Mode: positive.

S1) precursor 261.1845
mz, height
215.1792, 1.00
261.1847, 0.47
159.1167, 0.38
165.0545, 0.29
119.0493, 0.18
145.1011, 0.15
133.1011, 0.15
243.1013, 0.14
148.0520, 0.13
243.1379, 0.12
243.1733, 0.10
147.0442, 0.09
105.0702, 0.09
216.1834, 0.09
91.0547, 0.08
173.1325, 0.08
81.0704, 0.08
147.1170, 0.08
Composition C17H25O2+; not identified further. Elutes at 4.1 min.
Annotated peaks: m/z 81.0704 C6H9+; m/z 91.0547 C7H7+; m/z 105.0702 C8H9+; m/z 119.0493 C8H7O+; m/z 133.1011 C10H13+; m/z 145.1011 C11H13+; m/z 147.0442 C9H7O2+; m/z 147.1170 C11H15+; m/z 148.0520 C9H8O2+•; m/z 159.1167 C12H15+; m/z 173.1325 C13H17+ (loss of C4H8O2); m/z 215.1792 C16H23+ (loss of CH2O2); m/z 261.1847 C17H25O2+ (precursor)

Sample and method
Source: Rattus norvegicus
MS platform: Q Exactive
Extract: methanol-water methanol-water (1:1)
Latitude and longitude as deposited: 42.06 N, 87.67 W
Strain: Sprague Dawley
Method: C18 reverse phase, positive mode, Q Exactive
Time: time point 2
Material: feces
Treatment: prebiotic diet (GOS and polydextrose)
Data set: ONR Primary - Stool and Plasma
